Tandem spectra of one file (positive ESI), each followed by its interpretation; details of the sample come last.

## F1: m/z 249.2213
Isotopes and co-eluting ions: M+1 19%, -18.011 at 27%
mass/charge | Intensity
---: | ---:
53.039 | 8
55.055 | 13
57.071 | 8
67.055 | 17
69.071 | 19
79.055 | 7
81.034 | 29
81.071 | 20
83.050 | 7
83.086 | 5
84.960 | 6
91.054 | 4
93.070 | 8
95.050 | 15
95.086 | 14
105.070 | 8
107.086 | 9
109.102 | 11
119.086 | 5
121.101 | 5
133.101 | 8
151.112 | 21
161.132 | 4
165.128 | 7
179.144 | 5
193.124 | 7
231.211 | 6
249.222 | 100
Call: The ion is C17H29O+. Elutes at 474 s. Collision energy 40.
Assigned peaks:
- 53.039 C4H5+
- 55.055 C4H7+
- 57.071 C4H9+
- 67.055 C5H7+
- 69.071 C5H9+
- 79.055 C6H7+
- 81.034 C5H5O+
- 81.071 C6H9+
- 83.050 C5H7O+
- 83.086 C6H11+
- 91.054 C7H7+
- 93.070 C7H9+
- 95.050 C6H7O+
- 95.086 C7H11+
- 105.070 C8H9+
- 107.086 C8H11+
- 109.102 C8H13+
- 119.086 C9H11+
- 121.101 C9H13+
- 133.101 C10H13+
- 151.112 C10H15O+
- 161.132 C12H17+
- 165.128 C11H17O+
- 179.144 C12H19O+
- 231.211 C17H27+
- 249.222 C17H29O+ (precursor)

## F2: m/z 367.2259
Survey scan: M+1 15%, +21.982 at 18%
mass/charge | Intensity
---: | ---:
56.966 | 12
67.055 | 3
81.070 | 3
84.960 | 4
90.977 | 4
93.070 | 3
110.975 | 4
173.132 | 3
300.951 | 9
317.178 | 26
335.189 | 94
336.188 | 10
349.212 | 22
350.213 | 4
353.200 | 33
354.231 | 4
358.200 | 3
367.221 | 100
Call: No confident match or formula. Elutes at 480 s. Collision energy 40.

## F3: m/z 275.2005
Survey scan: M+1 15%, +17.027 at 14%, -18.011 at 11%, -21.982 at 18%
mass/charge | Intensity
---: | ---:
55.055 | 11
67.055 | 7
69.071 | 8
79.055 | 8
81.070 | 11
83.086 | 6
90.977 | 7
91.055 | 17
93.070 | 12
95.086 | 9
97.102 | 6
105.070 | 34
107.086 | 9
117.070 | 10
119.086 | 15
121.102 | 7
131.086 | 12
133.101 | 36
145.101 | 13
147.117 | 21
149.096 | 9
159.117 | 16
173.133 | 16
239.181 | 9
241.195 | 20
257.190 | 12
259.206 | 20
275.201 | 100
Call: The ion is C18H27O2+. Elutes at 494 s. Collision energy 40.
Assigned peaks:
- 55.055 C4H7+
- 67.055 C5H7+
- 69.071 C5H9+
- 79.055 C6H7+
- 81.070 C6H9+
- 83.086 C6H11+
- 91.055 C7H7+
- 93.070 C7H9+
- 95.086 C7H11+
- 97.102 C7H13+
- 105.070 C8H9+
- 107.086 C8H11+
- 117.070 C9H9+
- 119.086 C9H11+
- 121.102 C9H13+
- 131.086 C10H11+
- 133.101 C10H13+
- 145.101 C11H13+
- 147.117 C11H15+
- 149.096 C10H13O+
- 159.117 C12H15+
- 173.133 C13H17+
- 239.181 C18H23+
- 257.190 C18H25O+
- 275.201 C18H27O2+ (precursor)

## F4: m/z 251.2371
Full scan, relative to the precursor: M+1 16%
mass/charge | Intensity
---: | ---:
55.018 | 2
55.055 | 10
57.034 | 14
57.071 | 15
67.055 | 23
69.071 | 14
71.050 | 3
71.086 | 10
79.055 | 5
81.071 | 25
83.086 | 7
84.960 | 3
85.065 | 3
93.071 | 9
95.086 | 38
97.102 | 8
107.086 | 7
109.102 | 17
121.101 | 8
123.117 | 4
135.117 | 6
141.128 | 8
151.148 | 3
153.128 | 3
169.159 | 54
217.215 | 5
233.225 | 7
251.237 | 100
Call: The ion is C17H31O+. Elutes at 491 s. Collision energy 40.
Assigned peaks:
- 55.018 C3H3O+
- 55.055 C4H7+
- 57.034 C3H5O+
- 57.071 C4H9+
- 67.055 C5H7+
- 69.071 C5H9+
- 71.050 C4H7O+
- 71.086 C5H11+
- 79.055 C6H7+
- 81.071 C6H9+
- 83.086 C6H11+
- 85.065 C5H9O+
- 93.071 C7H9+
- 95.086 C7H11+
- 97.102 C7H13+
- 107.086 C8H11+
- 109.102 C8H13+
- 121.101 C9H13+
- 123.117 C9H15+
- 135.117 C10H15+
- 141.128 C9H17O+
- 151.148 C11H19+
- 153.128 C10H17O+
- 169.159 C11H21O+
- 251.237 C17H31O+ (precursor)

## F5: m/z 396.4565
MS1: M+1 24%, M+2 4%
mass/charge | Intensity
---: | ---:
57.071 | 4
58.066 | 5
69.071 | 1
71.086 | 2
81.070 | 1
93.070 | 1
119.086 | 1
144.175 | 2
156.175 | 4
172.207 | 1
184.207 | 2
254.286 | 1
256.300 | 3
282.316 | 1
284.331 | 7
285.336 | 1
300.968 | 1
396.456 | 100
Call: The ion is C27H58N+. Class: Organonitrogen compounds. Elutes at 488 s. Collision energy 40.
Assigned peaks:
- 57.071 C4H9+
- 58.066 C3H8N+
- 69.071 C5H9+
- 71.086 C5H11+
- 144.175 C9H22N+
- 156.175 C10H22N+
- 172.207 C11H26N+
- 184.207 C12H26N+
- 254.286 C17H36N+
- 256.300 C17H38N+
- 282.316 C19H40N+
- 284.331 C19H42N+
- 396.456 C27H58N+ (precursor)

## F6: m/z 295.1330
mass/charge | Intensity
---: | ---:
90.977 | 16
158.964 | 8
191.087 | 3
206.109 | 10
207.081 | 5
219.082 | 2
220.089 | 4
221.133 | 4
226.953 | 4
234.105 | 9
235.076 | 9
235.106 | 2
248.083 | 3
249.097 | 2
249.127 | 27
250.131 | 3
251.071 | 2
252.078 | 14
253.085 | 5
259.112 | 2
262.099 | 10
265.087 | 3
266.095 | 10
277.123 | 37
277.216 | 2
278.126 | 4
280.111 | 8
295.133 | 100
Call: Likely formula C19H18O3 ([M+H]+, ion C19H19O3+). Class: Prenol lipids. Elutes at 492 s. Collision energy 40.
Structure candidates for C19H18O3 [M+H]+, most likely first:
- Cc1coc2c1C(O)C(=O)c1c-2ccc2c1C=CCC2(C)C (in silico): 0.12
- other: 0.88
Assigned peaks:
- 191.087 C15H11+
- 206.109 C16H14+•
- 207.081 C15H11O+
- 219.082 C16H11O+
- 220.089 C16H12O+•
- 221.133 C17H17+
- 234.105 C17H14O+•
- 235.076 C16H11O2+
- 249.127 C18H17O+
- 251.071 C16H11O3+
- 252.078 C16H12O3+•
- 259.112 C19H15O+
- 262.099 C18H14O2+•
- 265.087 C17H13O3+
- 266.095 C17H14O3+•
- 277.123 C19H17O2+
- 280.111 C18H16O3+•
- 295.133 C19H19O3+ (precursor)

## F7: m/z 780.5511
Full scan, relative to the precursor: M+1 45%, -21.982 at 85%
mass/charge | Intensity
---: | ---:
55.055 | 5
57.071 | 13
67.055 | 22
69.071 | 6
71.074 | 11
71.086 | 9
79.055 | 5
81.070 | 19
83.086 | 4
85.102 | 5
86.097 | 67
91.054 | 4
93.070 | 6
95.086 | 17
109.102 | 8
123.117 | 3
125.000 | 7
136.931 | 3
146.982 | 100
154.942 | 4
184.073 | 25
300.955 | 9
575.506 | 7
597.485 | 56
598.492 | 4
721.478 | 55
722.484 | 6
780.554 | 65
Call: The ion is C42H80NNaO8P+. Class: Glycerophospholipids. Elutes at 487 s. Collision energy 40.
Assigned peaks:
- 55.055 C4H7+
- 57.071 C4H9+
- 67.055 C5H7+
- 69.071 C5H9+
- 71.086 C5H11+
- 79.055 C6H7+
- 81.070 C6H9+
- 83.086 C6H11+
- 85.102 C6H13+
- 86.097 C5H12N+
- 93.070 C7H9+
- 95.086 C7H11+
- 109.102 C8H13+
- 146.982 C2H5NaO4P+
- 575.506 C37H67O4+
- 721.478 C39H71NaO8P+
- 780.554 C42H80NNaO8P+ (precursor)

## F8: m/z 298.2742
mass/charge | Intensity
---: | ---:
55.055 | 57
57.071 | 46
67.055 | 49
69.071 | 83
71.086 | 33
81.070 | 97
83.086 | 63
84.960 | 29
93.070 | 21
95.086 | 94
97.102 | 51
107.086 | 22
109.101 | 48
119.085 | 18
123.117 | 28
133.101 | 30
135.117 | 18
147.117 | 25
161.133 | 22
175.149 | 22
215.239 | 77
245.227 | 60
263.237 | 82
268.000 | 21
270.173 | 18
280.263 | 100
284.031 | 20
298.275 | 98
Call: The ion is C18H36NO2+. Elutes at 494 s. Collision energy 40.
Assigned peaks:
- 55.055 C4H7+
- 57.071 C4H9+
- 67.055 C5H7+
- 69.071 C5H9+
- 71.086 C5H11+
- 81.070 C6H9+
- 83.086 C6H11+
- 93.070 C7H9+
- 95.086 C7H11+
- 97.102 C7H13+
- 107.086 C8H11+
- 109.101 C8H13+
- 119.085 C9H11+
- 123.117 C9H15+
- 133.101 C10H13+
- 135.117 C10H15+
- 147.117 C11H15+
- 161.133 C12H17+
- 245.227 C18H29+
- 263.237 C18H31O+
- 280.263 C18H34NO+
- 298.275 C18H36NO2+ (precursor)

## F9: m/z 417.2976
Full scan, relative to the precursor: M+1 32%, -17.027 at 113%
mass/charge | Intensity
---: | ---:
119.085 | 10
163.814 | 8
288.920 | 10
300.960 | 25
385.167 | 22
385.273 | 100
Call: No confident match or formula. Elutes at 477 s. Collision energy 40.

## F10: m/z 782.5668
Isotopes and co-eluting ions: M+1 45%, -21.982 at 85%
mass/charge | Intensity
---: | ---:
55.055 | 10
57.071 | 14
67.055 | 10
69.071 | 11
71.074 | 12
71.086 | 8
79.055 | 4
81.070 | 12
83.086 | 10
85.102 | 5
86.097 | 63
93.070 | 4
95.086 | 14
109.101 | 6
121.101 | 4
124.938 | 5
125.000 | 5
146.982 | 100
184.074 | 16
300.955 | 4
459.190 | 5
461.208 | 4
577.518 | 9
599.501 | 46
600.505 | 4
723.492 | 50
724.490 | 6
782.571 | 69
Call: Ion formula probably C42H82NNaO8P+. Class: Glycerophospholipids. Elutes at 487 s. Collision energy 40.
Assigned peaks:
- 55.055 C4H7+
- 57.071 C4H9+
- 67.055 C5H7+
- 69.071 C5H9+
- 71.086 C5H11+
- 79.055 C6H7+
- 81.070 C6H9+
- 83.086 C6H11+
- 85.102 C6H13+
- 86.097 C5H12N+
- 95.086 C7H11+
- 109.101 C8H13+
- 146.982 C2H5NaO4P+
- 577.518 C35H70NaO4+
- 599.501 C37H68NaO4+
- 723.492 C39H73NaO8P+
- 724.490 C38H72NNaO8P+
- 782.571 C42H82NNaO8P+ (precursor)

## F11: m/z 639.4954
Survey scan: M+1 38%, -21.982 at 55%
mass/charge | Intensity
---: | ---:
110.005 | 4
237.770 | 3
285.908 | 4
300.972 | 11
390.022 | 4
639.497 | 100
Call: No annotation. Elutes at 475 s. Collision energy 40.

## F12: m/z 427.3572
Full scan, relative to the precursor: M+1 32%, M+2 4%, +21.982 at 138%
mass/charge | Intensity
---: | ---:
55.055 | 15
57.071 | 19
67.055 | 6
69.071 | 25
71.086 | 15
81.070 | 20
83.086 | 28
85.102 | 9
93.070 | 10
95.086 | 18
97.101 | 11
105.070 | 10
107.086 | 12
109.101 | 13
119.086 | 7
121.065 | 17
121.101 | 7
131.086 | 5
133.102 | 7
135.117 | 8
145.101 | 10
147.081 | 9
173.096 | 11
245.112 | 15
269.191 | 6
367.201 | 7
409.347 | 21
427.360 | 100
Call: Likely formula C29H46O2 ([M+H]+, ion C29H47O2+). Elutes at 481 s. Collision energy 40.
Structure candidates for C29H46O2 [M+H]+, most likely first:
- 6-Hydroxystigmasta-4,22-dien-3-one, CCC(C=CC(C)C1CCC2C3CC(O)C4=CC(=O)CCC4(C)C3CCC12C)C(C)C: 0.10
- 7-Oxostigmasterol, CCC(C=CC(C)C1CCC2C3C(=O)C=C4CC(O)CCC4(C)C3CCC12C)C(C)C: 0.10
- CCC(C=CC(C)C1CCC2C3CC(=O)C4CC5OC5CC4(C)C3CCC12C)C(C)C: 0.07
- CCC(C=CC(C)C1CCC2C3CC=C4CC(O)CC(=O)C4(C)C3CCC12C)C(C)C: 0.04
- other: 0.69
Assigned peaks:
- 55.055 C4H7+
- 57.071 C4H9+
- 67.055 C5H7+
- 69.071 C5H9+
- 71.086 C5H11+
- 81.070 C6H9+
- 83.086 C6H11+
- 85.102 C6H13+
- 93.070 C7H9+
- 95.086 C7H11+
- 97.101 C7H13+
- 105.070 C8H9+
- 107.086 C8H11+
- 109.101 C8H13+
- 119.086 C9H11+
- 121.065 C8H9O+
- 121.101 C9H13+
- 131.086 C10H11+
- 133.102 C10H13+
- 135.117 C10H15+
- 145.101 C11H13+
- 147.081 C10H11O+
- 173.096 C12H13O+
- 269.191 C19H25O+
- 409.347 C29H45O+
- 427.360 C29H47O2+ (precursor)

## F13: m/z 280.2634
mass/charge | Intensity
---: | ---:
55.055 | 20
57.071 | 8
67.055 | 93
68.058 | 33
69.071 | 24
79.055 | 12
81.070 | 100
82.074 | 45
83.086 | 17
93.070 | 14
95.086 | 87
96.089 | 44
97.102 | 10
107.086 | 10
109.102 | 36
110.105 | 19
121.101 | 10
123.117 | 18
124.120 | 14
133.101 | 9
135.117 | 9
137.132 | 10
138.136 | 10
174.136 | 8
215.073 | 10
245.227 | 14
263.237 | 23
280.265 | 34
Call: The ion is C18H34NO+. Elutes at 476 s. Collision energy 40.
Assigned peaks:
- 55.055 C4H7+
- 57.071 C4H9+
- 67.055 C5H7+
- 69.071 C5H9+
- 79.055 C6H7+
- 81.070 C6H9+
- 83.086 C6H11+
- 93.070 C7H9+
- 95.086 C7H11+
- 97.102 C7H13+
- 107.086 C8H11+
- 109.102 C8H13+
- 121.101 C9H13+
- 123.117 C9H15+
- 133.101 C10H13+
- 135.117 C10H15+
- 137.132 C10H17+
- 245.227 C18H29+
- 263.237 C18H31O+
- 280.265 C18H34NO+ (precursor)

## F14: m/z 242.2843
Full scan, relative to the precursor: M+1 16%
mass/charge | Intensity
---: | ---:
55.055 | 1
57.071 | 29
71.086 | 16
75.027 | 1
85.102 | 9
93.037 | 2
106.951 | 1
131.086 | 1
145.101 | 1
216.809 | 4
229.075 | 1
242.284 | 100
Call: The ion is C16H36N+. Class: Organonitrogen compounds. Elutes at 479 s. Collision energy 40.
Assigned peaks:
- 57.071 C4H9+
- 71.086 C5H11+
- 85.102 C6H13+
- 242.284 C16H36N+ (precursor)

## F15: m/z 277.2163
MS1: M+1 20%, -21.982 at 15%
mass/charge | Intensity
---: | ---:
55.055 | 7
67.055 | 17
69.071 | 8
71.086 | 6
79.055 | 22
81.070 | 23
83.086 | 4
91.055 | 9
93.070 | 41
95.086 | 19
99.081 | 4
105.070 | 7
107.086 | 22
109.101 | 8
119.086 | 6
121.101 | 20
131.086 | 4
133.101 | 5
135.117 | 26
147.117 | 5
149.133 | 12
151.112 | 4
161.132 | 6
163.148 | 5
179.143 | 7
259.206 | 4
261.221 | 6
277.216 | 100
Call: The ion is C18H29O2+. May be an in-source fragment. Elutes at 470 s. Collision energy 40.
Assigned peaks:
- 55.055 C4H7+
- 67.055 C5H7+
- 69.071 C5H9+
- 71.086 C5H11+
- 79.055 C6H7+
- 81.070 C6H9+
- 83.086 C6H11+
- 91.055 C7H7+
- 93.070 C7H9+
- 95.086 C7H11+
- 99.081 C6H11O+
- 105.070 C8H9+
- 107.086 C8H11+
- 109.101 C8H13+
- 119.086 C9H11+
- 121.101 C9H13+
- 131.086 C10H11+
- 133.101 C10H13+
- 135.117 C10H15+
- 147.117 C11H15+
- 149.133 C11H17+
- 151.112 C10H15O+
- 161.132 C12H17+
- 163.148 C12H19+
- 179.143 C12H19O+
- 259.206 C18H27O+
- 277.216 C18H29O2+ (precursor)

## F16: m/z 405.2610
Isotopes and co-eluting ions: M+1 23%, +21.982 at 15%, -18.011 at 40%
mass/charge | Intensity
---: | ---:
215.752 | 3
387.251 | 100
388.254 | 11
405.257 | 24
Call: Likely formula C22H38O5 ([M+Na]+, ion C22H38NaO5+). Elutes at 469 s. Collision energy 40.
Structure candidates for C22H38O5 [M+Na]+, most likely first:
- misoprostol, CCCCC(C)(O)CC=CC1C(O)CC(=O)C1CCCCCCC(=O)OC: 0.30
- CCC1CC1CC(O)CCC1C(O)CC(=O)C1CCCCCC(C)C(=O)O: 0.05
- 16,16-dimethyl Prostaglandin E1, CCCCC(C)(C)C(O)C=CC1C(O)CC(=O)C1CCCCCCC(=O)O: 0.04
- CCCCC(C)(O)CC=CC1C(O)CC(=O)C1CCCCCCC(=O)CO: 0.03
- other: 0.58
Assigned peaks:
- 387.251 C22H36NaO4+

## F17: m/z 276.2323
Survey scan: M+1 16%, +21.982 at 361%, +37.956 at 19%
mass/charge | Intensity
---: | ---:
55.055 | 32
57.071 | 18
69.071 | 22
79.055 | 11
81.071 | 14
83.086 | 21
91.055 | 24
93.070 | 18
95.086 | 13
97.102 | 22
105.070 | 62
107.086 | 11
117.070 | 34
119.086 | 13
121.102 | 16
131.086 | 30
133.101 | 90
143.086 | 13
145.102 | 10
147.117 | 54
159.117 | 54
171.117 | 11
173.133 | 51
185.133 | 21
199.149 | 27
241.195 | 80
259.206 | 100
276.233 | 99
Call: Ion formula probably C18H30NO+. Elutes at 494 s. Collision energy 40.
Assigned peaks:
- 55.055 C4H7+
- 57.071 C4H9+
- 69.071 C5H9+
- 79.055 C6H7+
- 81.071 C6H9+
- 83.086 C6H11+
- 91.055 C7H7+
- 93.070 C7H9+
- 95.086 C7H11+
- 97.102 C7H13+
- 105.070 C8H9+
- 107.086 C8H11+
- 117.070 C9H9+
- 119.086 C9H11+
- 121.102 C9H13+
- 131.086 C10H11+
- 133.101 C10H13+
- 143.086 C11H11+
- 145.102 C11H13+
- 147.117 C11H15+
- 159.117 C12H15+
- 173.133 C13H17+
- 199.149 C15H19+
- 241.195 C18H25+
- 259.206 C18H27O+
- 276.233 C18H30NO+ (precursor)

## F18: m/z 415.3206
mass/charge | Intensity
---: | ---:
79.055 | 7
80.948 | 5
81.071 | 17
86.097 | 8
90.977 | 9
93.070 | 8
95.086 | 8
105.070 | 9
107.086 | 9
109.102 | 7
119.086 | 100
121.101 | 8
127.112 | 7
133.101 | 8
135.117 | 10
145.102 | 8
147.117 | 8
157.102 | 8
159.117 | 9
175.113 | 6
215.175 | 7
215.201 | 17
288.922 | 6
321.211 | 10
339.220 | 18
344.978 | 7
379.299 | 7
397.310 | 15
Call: The ion is C27H43O3+. Class: Steroids and steroid derivatives. Elutes at 485 s. Collision energy 40.
Assigned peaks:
- 79.055 C6H7+
- 81.071 C6H9+
- 93.070 C7H9+
- 95.086 C7H11+
- 105.070 C8H9+
- 107.086 C8H11+
- 109.102 C8H13+
- 119.086 C9H11+
- 121.101 C9H13+
- 127.112 C8H15O+
- 133.101 C10H13+
- 135.117 C10H15+
- 145.102 C11H13+
- 147.117 C11H15+
- 157.102 C12H13+
- 159.117 C12H15+
- 175.113 C12H15O+
- 215.201 C13H27O2+
- 379.299 C27H39O+
- 397.310 C27H41O2+

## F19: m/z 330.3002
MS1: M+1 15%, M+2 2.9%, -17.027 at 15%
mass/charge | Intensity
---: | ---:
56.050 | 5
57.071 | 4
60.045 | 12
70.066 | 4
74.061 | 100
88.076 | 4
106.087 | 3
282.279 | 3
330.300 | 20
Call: The ion is C19H40NO3+. Elutes at 478 s. Collision energy 40.
Assigned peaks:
- 56.050 C3H6N+
- 60.045 C2H6NO+
- 74.061 C3H8NO+
- 88.076 C4H10NO+
- 330.300 C19H40NO3+ (precursor)

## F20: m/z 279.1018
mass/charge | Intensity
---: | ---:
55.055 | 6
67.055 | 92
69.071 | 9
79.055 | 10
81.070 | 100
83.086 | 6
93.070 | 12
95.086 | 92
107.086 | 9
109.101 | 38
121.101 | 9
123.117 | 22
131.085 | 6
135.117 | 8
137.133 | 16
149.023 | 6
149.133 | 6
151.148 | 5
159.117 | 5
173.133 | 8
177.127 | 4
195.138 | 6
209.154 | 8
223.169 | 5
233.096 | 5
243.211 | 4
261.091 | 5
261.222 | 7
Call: Ion formula probably C18H15O3+. Elutes at 472 s. Collision energy 40.
Assigned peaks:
- 55.055 C4H7+
- 67.055 C5H7+
- 79.055 C6H7+
- 81.070 C6H9+
- 93.070 C7H9+
- 131.085 C10H11+
- 149.023 C8H5O3+
- 233.096 C17H13O+
- 261.091 C18H13O2+

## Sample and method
Source: Triticum aestivum
MS platform: Thermo Q Exactive HF-X Orbitrap
Material: grain
Extract: 80% methanol
Strain: Zhoumai 22
Method: positive polarity, C18
Run details: cultivar: ZM22; chromatography: Reversed phase; Thermo Hypersil GOLD C18 (100 x 2.1mm, 1.9um)
Data set: Comparative untargeted metabolomics analysis the wheat grains in cultivars zhengmai 7698 and zhoumai 22
